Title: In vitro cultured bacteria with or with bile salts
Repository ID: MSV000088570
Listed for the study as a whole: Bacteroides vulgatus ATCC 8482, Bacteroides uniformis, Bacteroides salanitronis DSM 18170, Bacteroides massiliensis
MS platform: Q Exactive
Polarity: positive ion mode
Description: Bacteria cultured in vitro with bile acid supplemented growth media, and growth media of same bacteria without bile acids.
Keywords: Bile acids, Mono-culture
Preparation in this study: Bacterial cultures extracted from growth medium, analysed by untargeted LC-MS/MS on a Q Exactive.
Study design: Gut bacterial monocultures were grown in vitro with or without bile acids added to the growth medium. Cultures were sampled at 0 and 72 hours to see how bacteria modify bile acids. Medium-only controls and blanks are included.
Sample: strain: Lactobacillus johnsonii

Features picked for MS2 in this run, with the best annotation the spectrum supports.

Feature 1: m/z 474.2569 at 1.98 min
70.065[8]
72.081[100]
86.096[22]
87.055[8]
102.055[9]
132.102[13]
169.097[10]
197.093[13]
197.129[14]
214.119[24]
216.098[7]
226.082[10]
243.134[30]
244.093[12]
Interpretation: C20H36N5O8+; most likely C20H35N5O8 as [M+H]+. No structure assigned. Estimated probability 0.98.
Peaks: m/z 70.065 C4H8N+ | m/z 72.081 C4H10N+ | m/z 86.096 C5H12N+ | m/z 87.055 C3H7N2O+ | m/z 102.055 C4H8NO2+ | m/z 132.102 C6H14NO2+ | m/z 169.097 C8H13N2O2+ | m/z 197.093 C9H13N2O3+ | m/z 197.129 C10H17N2O2+ | m/z 214.119 C9H16N3O3+ | m/z 216.098 C8H14N3O4+ | m/z 226.082 C9H12N3O4+ | m/z 243.134 C11H19N2O4+ | m/z 244.093 C9H14N3O5+

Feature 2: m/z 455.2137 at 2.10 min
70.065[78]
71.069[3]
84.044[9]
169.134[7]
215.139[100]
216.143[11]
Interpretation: The ion is C20H31N4O8+. Estimated probability 0.96.
Peaks: m/z 70.065 C4H8N+ | m/z 84.044 C4H6NO+ | m/z 169.134 C9H17N2O+ | m/z 215.139 C10H19N2O3+

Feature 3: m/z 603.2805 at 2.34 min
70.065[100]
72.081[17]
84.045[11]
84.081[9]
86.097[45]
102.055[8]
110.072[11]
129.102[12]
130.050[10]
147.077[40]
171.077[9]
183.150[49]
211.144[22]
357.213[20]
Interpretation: C25H43N6O9S+; most likely C25H42N6O9S as [M+H]+. No structure assigned. Estimated probability 0.96.
Peaks: m/z 70.065 C4H8N+ | m/z 72.081 C4H10N+ | m/z 84.045 C4H6NO+ | m/z 84.081 C5H10N+ | m/z 86.097 C5H12N+ | m/z 102.055 C4H8NO2+ | m/z 110.072 C5H8N3+ | m/z 129.102 C6H13N2O+ | m/z 130.050 C5H8NO3+ | m/z 147.077 C5H11N2O3+ | m/z 171.077 C7H11N2O3+ | m/z 183.150 C10H19N2O+ | m/z 211.144 C11H19N2O2+

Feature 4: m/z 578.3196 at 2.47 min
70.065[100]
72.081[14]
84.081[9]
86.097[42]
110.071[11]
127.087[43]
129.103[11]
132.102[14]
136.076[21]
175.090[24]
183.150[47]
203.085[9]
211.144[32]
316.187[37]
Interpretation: C28H44N5O8+; most likely C28H43N5O8 as [M+H]+. No structure assigned. Estimated probability 0.94.
Peaks: m/z 70.065 C4H8N+ | m/z 72.081 C4H10N+ | m/z 84.081 C5H10N+ | m/z 86.097 C5H12N+ | m/z 110.071 C5H8N3+ | m/z 127.087 C6H11N2O+ | m/z 129.103 C6H13N2O+ | m/z 132.102 C6H14NO2+ | m/z 136.076 C8H10NO+ | m/z 183.150 C10H19N2O+ | m/z 203.085 C16H11+ | m/z 211.144 C11H19N2O2+ | m/z 316.187 C14H26N3O5+

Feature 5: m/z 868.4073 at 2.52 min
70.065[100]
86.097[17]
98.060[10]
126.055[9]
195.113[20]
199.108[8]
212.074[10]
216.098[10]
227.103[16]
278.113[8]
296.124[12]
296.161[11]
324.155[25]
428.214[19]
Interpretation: The ion is C37H58N9O15+. Estimated probability 0.90.
Peaks: m/z 70.065 C4H8N+ | m/z 86.097 C5H12N+ | m/z 98.060 C5H8NO+ | m/z 126.055 C6H8NO2+ | m/z 195.113 C10H15N2O2+ | m/z 199.108 C9H15N2O3+ | m/z 216.098 C8H14N3O4+ | m/z 227.103 C10H15N2O4+ | m/z 278.113 C13H16N3O4+ | m/z 296.124 C13H18N3O5+ | m/z 296.161 C14H22N3O4+ | m/z 324.155 C15H22N3O5+ | m/z 428.214 C18H30N5O7+

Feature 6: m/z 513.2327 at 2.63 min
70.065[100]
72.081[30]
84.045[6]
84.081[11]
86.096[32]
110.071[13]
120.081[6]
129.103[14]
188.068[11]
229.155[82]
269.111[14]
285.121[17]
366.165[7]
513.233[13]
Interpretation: C24H34N4NaO7+; most likely C24H34N4O7 as [M+Na]+. No structure assigned. Likely class: Carboxylic acids and derivatives. This ion alone may not settle the call. Estimated probability 0.92.
Peaks: m/z 70.065 C4H8N+ | m/z 72.081 C4H10N+ | m/z 84.045 C4H6NO+ | m/z 84.081 C5H10N+ | m/z 86.096 C5H12N+ | m/z 110.071 C5H8N3+ | m/z 120.081 C8H10N+ | m/z 129.103 C6H13N2O+ | m/z 188.068 C9H11NNaO2+ | m/z 229.155 C11H21N2O3+ | m/z 269.111 C10H18N2NaO5+ | m/z 285.121 C14H18N2NaO3+ | m/z 366.165 C15H25N3NaO6+ | m/z 513.233 C24H34N4NaO7+ precursor

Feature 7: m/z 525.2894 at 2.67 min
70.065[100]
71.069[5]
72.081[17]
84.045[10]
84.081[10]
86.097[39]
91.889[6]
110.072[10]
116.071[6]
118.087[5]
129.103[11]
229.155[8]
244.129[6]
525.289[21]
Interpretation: Formula only (level 4): C23H39F3N4O6, [M+H]+.
Peaks: m/z 70.065 C4H8N+ | m/z 72.081 C4H10N+ | m/z 84.045 C4H6NO+ | m/z 84.081 C5H10N+ | m/z 86.097 C5H12N+ | m/z 116.071 C5H10NO2+ | m/z 118.087 C5H12NO2+ | m/z 129.103 C6H13N2O+ | m/z 229.155 C11H21N2O3+ | m/z 244.129 C10H18N3O4+ | m/z 525.289 C23H40F3N4O6+ precursor

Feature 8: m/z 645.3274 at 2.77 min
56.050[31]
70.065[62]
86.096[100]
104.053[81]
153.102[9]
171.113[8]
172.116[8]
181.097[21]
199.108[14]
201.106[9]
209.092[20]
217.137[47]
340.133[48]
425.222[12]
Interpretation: C28H49N6O9S+; most likely C28H48N6O9S as [M+H]+. No structure assigned. Estimated probability 0.91.
Peaks: m/z 56.050 C3H6N+ | m/z 70.065 C4H8N+ | m/z 86.096 C5H12N+ | m/z 104.053 C4H10NS+ | m/z 153.102 C8H13N2O+ | m/z 171.113 C8H15N2O2+ | m/z 172.116 C9H18NS+ | m/z 181.097 C9H13N2O2+ | m/z 199.108 C9H15N2O3+ | m/z 201.106 C9H17N2OS+ | m/z 209.092 C10H13N2O3+ | m/z 217.137 C10H21N2OS+ | m/z 340.133 C15H22N3O4S+
Possible structures for C28H48N6O9S [M+H]+ (probability): CCC(C)C(NC(=O)C(CCSC)NC(=O)C1CCCN1C(=O)C(N)CCC(=O)O)C(=O)NCC(=O)NC(C(=O)O)C(C)C, p=30% | CSCCC(NC(=O)C1CCCN1C(=O)C(N)CCC(=O)O)C(=O)NC(CC(C)C)C(=O)NCC(=O)NC(C(=O)O)C(C)C (in silico), p=6% | something else, p=64%

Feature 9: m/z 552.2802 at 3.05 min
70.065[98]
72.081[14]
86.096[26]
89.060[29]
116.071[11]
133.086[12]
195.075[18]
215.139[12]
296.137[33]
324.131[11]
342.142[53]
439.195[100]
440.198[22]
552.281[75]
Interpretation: C27H39N5NaO6+; most likely C27H39N5O6 as [M+Na]+. No structure assigned. Estimated probability 0.92.
Peaks: m/z 70.065 C4H8N+ | m/z 72.081 C4H10N+ | m/z 86.096 C5H12N+ | m/z 116.071 C5H10NO2+ | m/z 195.075 C7H12N2NaO3+ | m/z 215.139 C10H19N2O3+ | m/z 296.137 C15H19N3NaO2+ | m/z 324.131 C13H18N5O5+ | m/z 342.142 C16H21N3NaO4+ | m/z 439.195 C21H28N4NaO5+ | m/z 552.281 C27H39N5NaO6+ precursor
Possible structures for C27H39N5O6 [M+Na]+ (probability): CCC(C)C(NC(=O)C1CCCN1C(=O)C(Cc1ccccc1)NC(=O)CNC(=O)C1CCCN1)C(=O)O (in silico), p=7% | CCC(C)C(NC(=O)C1CCCN1C(=O)C(Cc1ccccc1)NC(=O)C1CCCN1C(=O)CN)C(=O)O, p=4% | CC(C)CC(NC(=O)C1CCCN1C(=O)C(Cc1ccccc1)NC(=O)CNC(=O)C1CCCN1)C(=O)O (in silico), p=3% | something else, p=86%

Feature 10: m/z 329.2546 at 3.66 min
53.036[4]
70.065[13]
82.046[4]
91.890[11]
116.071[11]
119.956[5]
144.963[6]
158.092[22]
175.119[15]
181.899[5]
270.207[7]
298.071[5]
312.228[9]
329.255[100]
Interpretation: C16H33N4O3+; most likely C16H32N4O3 as [M+H]+. No structure assigned. Likely class: Carboxylic acids and derivatives. Estimated probability 0.98.
Peaks: m/z 70.065 C4H8N+ | m/z 116.071 C5H10NO2+ | m/z 158.092 C6H12N3O2+ | m/z 175.119 C6H15N4O2+ | m/z 270.207 C15H28NO3+ loss of CH5N3 | m/z 312.228 C16H30N3O3+ loss of NH3 | m/z 329.255 C16H33N4O3+ precursor

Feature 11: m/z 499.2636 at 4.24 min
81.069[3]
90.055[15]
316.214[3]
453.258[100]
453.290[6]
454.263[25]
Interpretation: C26H33F2N6O2+ fits the precursor and fragments; [M+H]+ of C26H32F2N6O2. Structure not assigned.
Peaks: m/z 90.055 C3H8NO2+ | m/z 453.258 C25H31F2N6+ loss of CH2O2

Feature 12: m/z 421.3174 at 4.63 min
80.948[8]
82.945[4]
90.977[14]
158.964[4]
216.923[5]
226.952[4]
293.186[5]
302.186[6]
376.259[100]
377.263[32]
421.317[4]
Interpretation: Unassigned.

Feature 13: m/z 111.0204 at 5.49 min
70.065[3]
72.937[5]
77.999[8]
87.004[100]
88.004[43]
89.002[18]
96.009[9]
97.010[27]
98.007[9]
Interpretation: No confident match or formula.

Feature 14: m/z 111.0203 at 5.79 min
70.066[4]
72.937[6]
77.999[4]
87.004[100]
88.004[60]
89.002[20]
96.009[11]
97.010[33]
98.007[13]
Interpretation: No annotation.

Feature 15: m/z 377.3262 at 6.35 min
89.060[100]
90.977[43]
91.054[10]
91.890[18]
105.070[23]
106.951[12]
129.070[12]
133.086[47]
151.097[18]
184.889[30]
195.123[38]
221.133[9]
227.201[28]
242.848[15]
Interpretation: C21H45O5+; most likely C21H44O5 as [M+H]+. No structure assigned. Estimated probability 0.93.
Peaks: m/z 91.054 C7H7+ | m/z 105.070 C8H9+ | m/z 151.097 C6H15O4+ | m/z 195.123 C8H19O5+
Possible structures for C21H44O5 [M+H]+ (probability): 2-[2-[2-(2-tridecoxyethoxy)ethoxy]ethoxy]ethanol, CCCCCCCCCCCCCOCCOCCOCCOCCO, p=46% | 2-[2-[2-[2-(11-methyldodecoxy)ethoxy]ethoxy]ethoxy]ethanol, CC(C)CCCCCCCCCCOCCOCCOCCOCCO, p=3% | something else, p=51%

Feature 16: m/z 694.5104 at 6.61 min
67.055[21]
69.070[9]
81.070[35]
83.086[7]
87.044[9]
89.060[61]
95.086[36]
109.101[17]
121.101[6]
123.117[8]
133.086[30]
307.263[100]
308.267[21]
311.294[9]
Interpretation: C36H72NO11+; most likely C36H68O11 as [M+NH4]+. No structure assigned. Likely class: Fatty Acyls. Estimated probability 0.90.
Peaks: m/z 67.055 C5H7+ | m/z 69.070 C5H9+ | m/z 81.070 C6H9+ | m/z 83.086 C6H11+ | m/z 87.044 C4H7O2+ | m/z 89.060 C4H9O2+ | m/z 95.086 C7H11+ | m/z 109.101 C8H13+ | m/z 121.101 C9H13+ | m/z 123.117 C9H15+ | m/z 133.086 C6H13O3+ | m/z 307.263 C20H35O2+ | m/z 311.294 C20H39O2+
Possible structures for C36H68O11 [M+NH4]+ (probability): CCCCCC=CCC=CCCCCCCCC(=O)OCCOCCOCCOCCOCCOCCOCCOCCOCCO (in silico), p=22% | something else, p=78%
